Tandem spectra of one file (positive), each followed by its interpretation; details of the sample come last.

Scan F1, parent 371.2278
{87.0441 4; 89.0598 100 "C4H9O2+"; 107.0704 1; 131.0705 2; 133.0859 54; 177.1121 11 "C8H17O4+"; 221.1378 1; 283.1753 1; 289.1079 1; 327.2018 1; 353.1195 1; 371.2327 4}
Annotation?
Composition C16H35O9+; not identified further. Class: Organooxygen compounds. Confidence 0.99. It comes off at 218 s.

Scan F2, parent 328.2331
{86.0966 4; 87.0441 2; 89.0598 85 "C4H9O2+"; 107.0705 2; 133.0860 67; 135.1015 2; 145.0496 1; 151.0969 2; 177.1122 25 "C8H17O4+"; 184.1334 1; 195.1228 6 "C8H19O5+"; 221.1389 2; 239.1490 5 "C10H23O6+"; 247.0975 1; 264.1244 1; 268.1547 4; 275.0928 1; 282.0984 1; 282.1311 1; 283.1752 100 "C12H27O7+"; 292.0826 1; 292.1188 2; 293.1036 2; 310.0925 3; 310.1295 4; 310.1656 3; 310.2023 2; 311.1164 3}
What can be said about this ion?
C14H34NO7+; most likely C14H30O7 as [M+NH4]+. No structure assigned. Confidence 0.96. It comes off at 177 s.

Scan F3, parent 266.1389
{80.0497 35 "C5H6N+"; 87.0443 5 "C4H7O2+"; 94.0653 7 "C6H8N+"; 95.0856 20 "C7H11+"; 105.0700 13 "C8H9+"; 114.0553 5 "C5H8NO2+"; 119.0856 13 "C9H11+"; 126.0551 18 "C6H8NO2+"; 145.1012 10 "C11H13+"; 152.0705 12 "C8H10NO2+"; 160.0753 5 "C10H10NO+"; 163.0756 6 "C10H11O2+"; 164.0700 5 "C9H10NO2+"; 174.1275 8 "C12H16N+"; 177.0910 9 "C11H13O2+"; 188.1060 5 "C12H14NO+"; 191.1068 14 "C12H15O2+"; 192.1014 7 "C11H14NO2+"; 202.1224 19 "C13H16NO+"; 206.1167 7 "C12H16NO2+"; 216.1212 5; 220.0988 5; 220.1332 27 "C13H18NO2+"; 234.1120 9 "C13H16NO3+"; 248.0922 11; 248.1285 35 "C14H18NO3+"; 248.1651 9; 266.1393 100 "precursor"}
What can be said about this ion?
Composition C14H20NO4+; not identified further. Confidence 0.99. It comes off at 229 s.

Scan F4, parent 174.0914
{93.0699 1; 95.0855 1; 97.0648 55 "C6H9O+"; 111.0804 10; 114.0549 1; 115.0754 1; 139.0753 7; 146.0600 5 "C9H8NO+"; 146.0960 1; 156.0816 1; 157.0859 5; 174.0912 100 "precursor"}
What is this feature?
Ion formula probably C11H12NO+. Confidence 0.79. It comes off at 176 s.

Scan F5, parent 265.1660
{93.0700 3 "C7H9+"; 96.0556 4 "C4H6N3+"; 99.0441 5 "C5H7O2+"; 109.0647 4 "C7H9O+"; 119.0856 3 "C9H11+"; 123.0804 3; 138.0914 5 "C8H12NO+"; 140.0817 5 "C6H10N3O+"; 145.1010 3 "C11H13+"; 149.0579 3; 159.1167 3; 161.0960 4 "C11H13O+"; 164.1070 16 "C10H14NO+"; 166.1227 16 "C10H16NO+"; 177.0893 6 "C9H11N3O+•"; 178.1226 22 "C11H16NO+"; 187.1115 4; 189.0906 3; 205.1342 3 "C12H17N2O+"; 206.1171 39 "C12H16NO2+"; 219.0973 3; 220.1436 4 "C12H18N3O+"; 229.1227 3; 247.1061 5; 247.1354 3; 247.1557 26 "C13H19N4O+"; 248.1403 24 "C13H18N3O2+"; 265.1667 100 "precursor"}
Best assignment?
Formula C13H20N4O2 ([M+H]+), rings plus double bonds: 6. No structure assigned. It comes off at 245 s.

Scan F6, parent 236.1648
{79.0543 1; 82.0653 1; 94.0650 1; 95.0491 1; 96.0807 41 "C6H10N+"; 113.0596 1; 115.0753 1; 127.0754 1; 143.0705 1; 155.0702 2; 158.0971 1; 162.0910 1; 162.1276 1; 176.0690 1; 176.1064 1; 178.1589 1; 180.1022 1; 187.0970 1; 190.0858 1; 190.1223 2 "C12H16NO+"; 191.0815 2; 204.1015 1; 204.1385 2 "C13H18NO+"; 218.0797 4; 218.1170 5; 218.1535 5 "C14H20NO+"; 236.1654 100 "precursor"}
Identity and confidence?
Composition C14H22NO2+; not identified further. Confidence 0.96. It comes off at 205 s.

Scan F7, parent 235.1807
{86.0965 100 "C5H12N+"; 175.1107 2; 189.0894 1; 203.1178 15; 217.0846 1; 235.1802 24 "precursor"}
Best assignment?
C14H23N2O+; most likely C14H22N2O as [M+H]+. No structure assigned. Confidence 0.99. It comes off at 238 s.

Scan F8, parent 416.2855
{86.0965 6; 87.0442 5 "C4H7O2+"; 89.0598 100 "C4H9O2+"; 133.0859 93; 134.0597 5; 177.1121 33 "C8H17O4+"; 221.1378 4 "C10H21O5+"; 245.1167 3; 271.0961 3; 275.0919 3; 283.1752 6 "C12H27O7+"; 289.1072 5; 307.1182 3; 317.1023 7; 317.1386 4; 321.0972 3; 327.2005 4 "C14H31O8+"; 335.1132 8; 345.0988 4; 345.1325 4; 353.1242 6; 363.1073 8; 363.1452 6; 371.2278 53 "C16H35O9+"; 381.1138 12; 381.1637 6; 399.1222 4; 416.2869 8 "precursor"}
Identity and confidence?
C18H42NO9+; most likely C18H38O9 as [M+NH4]+. No structure assigned. Confidence 0.96. It comes off at 218 s.

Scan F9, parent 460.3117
{86.0966 5; 87.0442 5 "C4H7O2+"; 89.0598 100 "C4H9O2+"; 93.0701 2; 95.0492 3; 131.0705 3; 133.0860 96; 177.1122 34 "C8H17O4+"; 215.1070 2; 221.1380 6 "C10H21O5+"; 283.1752 4; 301.1075 2; 315.1223 3; 319.1174 2; 327.2020 4; 333.1334 3; 343.1166 3; 347.1134 3; 361.1285 5; 371.2285 6 "C16H35O9+"; 379.1396 6; 389.1216 4; 407.1354 9; 415.2539 44 "C18H39O10+"; 425.1449 7; 442.1931 3; 443.1530 2; 460.3163 8 "precursor"}
Identity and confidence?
C20H46NO10+; most likely C20H42O10 as [M+NH4]+. No structure assigned. Class: Organooxygen compounds. Confidence 0.95. It comes off at 233 s.

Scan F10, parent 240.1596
{86.0965 1; 89.0597 10; 110.0601 1; 111.0805 1; 112.0835 1; 124.1120 100 "C8H14N+"; 133.0859 11; 151.0965 4; 222.1115 1; 223.1540 3; 240.1589 24 "precursor"}
What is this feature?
Composition C13H22NO3+; not identified further. Confidence 0.95. It comes off at 203 s.
Possible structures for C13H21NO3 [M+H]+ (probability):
- O=C(OCC=CCO)C1CC2CCCCC2N1 (in silico) (0.08)
- CCCC(=O)N1C(C(=O)O)CC2CCCCC21 (0.07)
- other (0.85)

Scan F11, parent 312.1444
{80.0496 14 "C5H6N+"; 88.0394 12 "C3H6NO2+"; 95.0855 20 "C7H11+"; 105.0699 4 "C8H9+"; 117.0546 7; 119.0855 8 "C9H11+"; 126.0549 11 "C6H8NO2+"; 133.1011 12; 145.1011 5 "C11H13+"; 147.1168 5 "C11H15+"; 152.0706 11 "C8H10NO2+"; 157.1012 6 "C12H13+"; 161.0961 27 "C11H13O+"; 163.0752 4 "C10H11O2+"; 174.1277 4 "C12H16N+"; 175.1117 14 "C12H15O+"; 191.1065 10 "C12H15O2+"; 193.1223 25 "C12H17O2+"; 198.0759 6 "C9H12NO4+"; 202.1225 15 "C13H16NO+"; 203.1065 13 "C13H15O2+"; 220.1337 22 "C13H18NO2+"; 230.1175 8 "C14H16NO2+"; 248.1281 25 "C14H18NO3+"; 266.1387 99 "C14H20NO4+"; 294.0974 4; 294.1334 12 "C15H20NO5+"; 312.1439 100 "precursor"}
Which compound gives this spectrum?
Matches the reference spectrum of 3-Pyrrolidineacetic acid, 2-carboxy-4-[(1Z,3E,5R)-5-carboxy-1-methyl-1,3-hexadien-1-yl]-, (2S,3S,4S)-. Formula C15H21NO6, ion [M+H]+, structure CC(=CC=CC(C)C(=O)O)C1CNC(C(=O)O)C1CC(=O)O. It comes off at 204 s.

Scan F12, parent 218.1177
{95.0855 1; 97.0648 1; 99.0441 2 "C5H7O2+"; 109.0647 1; 111.0441 1; 112.0474 1; 118.0651 19 "C8H8N+"; 123.0805 1; 127.0754 1 "C7H11O2+"; 137.0962 1; 141.0911 1 "C8H13O2+"; 144.0808 16 "C10H10N+"; 155.1066 1; 162.0916 1 "C10H12NO+"; 165.0910 1 "C10H13O2+"; 172.0756 1 "C11H10NO+"; 183.1019 3; 190.0497 2; 200.1437 1; 218.1178 100 "precursor"}
Best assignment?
Composition C13H16NO2+; not identified further. Confidence 1.00. It comes off at 231 s.

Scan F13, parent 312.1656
{83.0493 57 "C5H7O+"; 85.0286 52 "C4H5O2+"; 85.0649 7 "C5H9O+"; 86.0966 9; 87.0442 95 "C4H7O2+"; 89.0598 31 "C4H9O2+"; 97.0650 8 "C6H9O+"; 99.0442 10 "C5H7O2+"; 103.0390 7 "C4H7O3+"; 111.0441 69 "C6H7O2+"; 115.0755 10 "C6H11O2+"; 117.0547 15 "C5H9O3+"; 127.0390 11 "C6H7O3+"; 129.0546 50 "C6H9O3+"; 131.0704 7 "C6H11O3+"; 143.0703 86 "C7H11O3+"; 161.0810 47 "C7H13O4+"; 171.0653 21 "C8H11O4+"; 175.0969 22 "C8H15O4+"; 185.0810 13 "C9H13O4+"; 187.0603 13; 203.0913 100 "C9H15O5+"; 277.1076 7; 294.0981 8; 294.1350 14; 294.2068 7; 295.1191 8; 295.1549 7}
Identity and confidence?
C12H26NO8+; most likely C12H22O8 as [M+NH4]+. No structure assigned. Confidence 0.99. It comes off at 243 s.

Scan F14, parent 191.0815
{81.0700 1; 91.0543 2; 93.0699 2; 95.0493 1; 105.0700 1; 107.0853 1; 109.0648 1; 117.0698 1; 119.0856 1; 121.0646 1; 121.1012 1; 128.0786 1; 130.0651 1; 131.0855 4; 135.0807 1; 141.0546 1; 145.0648 1; 145.1011 3; 147.0553 67 "C8H7N2O+"; 149.0963 3; 156.0736 2; 163.0753 1; 163.1119 1; 173.0710 70 "C10H9N2O+"; 191.0816 100 "precursor"}
Best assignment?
C10H11N2O2+; most likely C10H10N2O2 as [M+H]+. No structure assigned. Confidence 0.90. It comes off at 219 s.
Possible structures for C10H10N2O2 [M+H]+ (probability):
- 3-(2-Hydroxyethyl)quinazolin-4(3H)-one, O=c1c2ccccc2ncn1CCO (0.10)
- 2-[(1S)-1-hydroxyethyl]-1H-quinazolin-4-one, CC(O)c1nc(O)c2ccccc2n1 (0.05)
- other (0.85)

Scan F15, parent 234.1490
{94.0652 34 "C6H8N+"; 95.0492 1; 97.0648 3 "C6H9O+"; 101.0598 3 "C5H9O2+"; 103.0390 2; 109.0285 3 "C6H5O2+"; 111.0440 5 "C6H7O2+"; 111.0806 1 "C7H11O+"; 115.0754 3 "C6H11O2+"; 121.0648 4 "C8H9O+"; 123.0806 1; 124.0759 2 "C7H10NO+"; 125.0598 2 "C7H9O2+"; 136.0618 2; 139.0754 4 "C8H11O2+"; 148.1118 1; 157.0497 2; 157.0861 3; 160.1113 1; 167.0705 3; 181.0859 2; 185.0808 2; 188.1433 7 "C13H18N+"; 199.0965 5; 216.1018 2; 216.1380 5 "C14H18NO+"; 217.0710 1; 234.1489 100 "precursor"}
Which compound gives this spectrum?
Composition C14H20NO2+; not identified further. Confidence 0.99. It comes off at 197 s.

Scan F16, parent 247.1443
{79.0544 1; 81.0701 1; 93.0700 1; 95.0493 1; 97.0648 1; 99.0441 1; 107.0856 3 "C8H11+"; 109.0648 1; 109.1013 1; 111.0804 3 "C7H11O+"; 115.0754 1; 123.0806 1; 125.0597 1; 125.0960 1; 143.0704 3; 151.0757 1; 153.0911 3 "C9H13O2+"; 185.1194 1; 186.1150 2; 187.1095 1; 189.0906 1; 200.1303 1; 201.1388 13 "C13H17N2+"; 203.1546 1; 206.1045 1; 229.0969 1; 229.1337 43 "C14H17N2O+"; 247.1444 100 "precursor"}
What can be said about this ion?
Composition C14H19N2O2+; not identified further. Confidence 0.99. It comes off at 221 s.

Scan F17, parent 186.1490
{81.0700 3; 83.0493 2; 83.0857 3; 86.0965 10 "C5H12N+"; 88.0394 3; 98.0964 2; 101.0597 23 "C5H9O2+"; 102.0551 2; 107.0855 7 "C8H11+"; 109.0647 2; 109.1012 6 "C8H13+"; 122.1044 2; 123.0803 2; 125.0960 5 "C8H13O+"; 126.0556 2; 126.0626 2; 126.0914 4 "C7H12NO+"; 126.1277 100 "C8H16N+"; 127.0749 2; 128.0702 2; 142.0863 2; 144.1018 2; 150.1001 2; 158.1173 2; 168.1015 3; 168.1384 2; 169.0857 2; 186.1487 91 "precursor"}
Annotation?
Composition C10H20NO2+; not identified further. Confidence 1.00. It comes off at 188 s.

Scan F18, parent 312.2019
{83.0493 7 "C5H7O+"; 85.0285 6 "C4H5O2+"; 86.0602 1; 87.0441 100 "C4H7O2+"; 89.0597 7 "C4H9O2+"; 95.0491 1; 97.0649 1; 99.0441 2; 111.0441 9 "C6H7O2+"; 113.0597 2; 115.0754 1; 117.0546 1; 127.0389 1; 129.0546 6 "C6H9O3+"; 131.0703 7 "C6H11O3+"; 143.0703 10 "C7H11O3+"; 157.0861 3; 161.0810 5 "C7H13O4+"; 164.1070 3; 171.0654 2; 175.0965 24; 187.0602 1; 203.0912 11; 263.1490 7 "C12H23O6+"; 280.1751 4 "C12H26NO6+"; 294.0971 2; 294.1341 2; 312.2027 8 "precursor"}
Annotation?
C13H30NO7+; most likely C13H26O7 as [M+NH4]+. No structure assigned. Confidence 0.91. It comes off at 240 s.

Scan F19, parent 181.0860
{79.0545 8; 83.0493 9 "C5H7O+"; 83.0857 3; 91.0542 9 "C7H7+"; 93.0700 28 "C7H9+"; 95.0492 43 "C6H7O+"; 95.0856 3 "C7H11+"; 97.0648 8 "C6H9O+"; 99.0441 48; 105.0699 4 "C8H9+"; 107.0492 7 "C7H7O+"; 107.0856 21 "C8H11+"; 109.0648 7 "C7H9O+"; 111.0441 5 "C6H7O2+"; 111.0805 21 "C7H11O+"; 117.0699 14; 119.0856 11 "C9H11+"; 121.0648 29 "C8H9O+"; 121.1012 7; 123.0441 12 "C7H7O2+"; 123.0804 13; 135.0804 87 "C9H11O+"; 137.0962 3 "C9H13O+"; 139.0754 25 "C8H11O2+"; 145.0647 5 "C10H9O+"; 153.0911 21 "C9H13O2+"; 163.0753 63 "C10H11O2+"; 181.0854 100 "precursor"}
Identity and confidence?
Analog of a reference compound (C=CCc1cc(OC)c(O)cc1C); mass difference +1.9793, +O -CH2. Ion C10H13O3+, neutral C10H12O3. The link is tentative. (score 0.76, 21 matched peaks). It comes off at 227 s.

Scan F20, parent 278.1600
{75.0443 6 "C3H7O2+"; 95.0856 50 "C7H11+"; 97.0648 100 "C6H9O+"; 99.0441 5 "C5H7O2+"; 100.0756 7; 101.0597 12 "C5H9O2+"; 105.0699 5 "C8H9+"; 109.0648 8 "C7H9O+"; 109.1012 40 "C8H13+"; 111.0440 4; 113.0596 6 "C6H9O2+"; 115.0754 18 "C6H11O2+"; 117.0546 55 "C5H9O3+"; 119.0855 7 "C9H11+"; 123.0804 17; 127.0752 6 "C7H11O2+"; 137.0961 53 "C9H13O+"; 147.0804 27 "C10H11O+"; 155.1067 79 "C9H15O2+"; 165.0911 67 "C10H13O2+"; 183.1016 68 "C10H15O3+"; 197.1173 16 "C11H17O3+"; 201.1118 12 "C10H17O4+"; 225.1128 6 "C12H17O4+"; 243.1228 57 "C12H19O5+"; 246.1318 9; 260.1268 6; 261.1341 7 "C12H21O6+"}
Annotation?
Composition C12H24NO6+; not identified further. Confidence 1.00. It comes off at 230 s.

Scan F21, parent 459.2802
{87.0442 7 "C4H7O2+"; 89.0598 100 "C4H9O2+"; 107.0703 1; 131.0703 3; 133.0860 58; 175.0970 1; 177.1122 12 "C8H17O4+"; 221.1384 1}
Identity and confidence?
Composition C20H43O11+; not identified further. Confidence 0.99. It comes off at 246 s.

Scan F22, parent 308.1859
{86.0965 1 "C5H12N+"; 97.0649 1 "C6H9O+"; 99.0442 1 "C5H7O2+"; 109.0645 1 "C7H9O+"; 115.0754 1 "C6H11O2+"; 115.0865 2; 120.0808 2 "C8H10N+"; 123.0805 1; 124.0756 1 "C7H10NO+"; 126.0914 5 "C7H12NO+"; 138.1277 6 "C9H16N+"; 143.0818 1; 166.0860 2 "C9H12NO2+"; 178.1590 2 "C12H20N+"; 208.1337 1 "C12H18NO2+"; 244.0952 1; 244.1694 1 "C16H22NO+"; 246.1320 1; 248.1648 3 "C15H22NO2+"; 262.1046 2; 262.1443 1 "C15H20NO3+"; 262.1797 1 "C16H24NO2+"; 272.1650 1 "C17H22NO2+"; 290.1029 3; 290.1402 3; 290.1754 5 "C17H24NO3+"; 291.1337 2; 308.1856 100 "precursor"}
What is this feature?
C17H26NO4+; most likely C17H25NO4 as [M+H]+. No structure assigned. Confidence 0.72. It comes off at 194 s.
Possible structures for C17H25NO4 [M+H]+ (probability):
- CCC1C2OC(=O)C(C)C2C23CCN4CCCCC1(O2)C43O (0.04)
- CC1OC2C(C)C(=O)OC2C1C1CCCCN2C(=O)CCC12 (0.04)
- CC(C)C1C2C(=O)OC1C13OCCN1CC1CCC2(O)C13C (0.04)
- other (0.88)

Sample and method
Source given for the study: environmental samples
Mass spectrometer: Q Exactive
Study design: Non-targeted metabolomics of dissolved organic matter extracted from seawater of a Patagonian fjord. Samples were taken at several stations and depths.
Preparation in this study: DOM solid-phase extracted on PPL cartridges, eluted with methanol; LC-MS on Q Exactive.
Run details: extract: PPL solid-phase extraction, methanol; material: seawater dissolved organic matter (PPL extract); setting: water depth 18 m
Study: DOM - Patagonia Fjord
Tags: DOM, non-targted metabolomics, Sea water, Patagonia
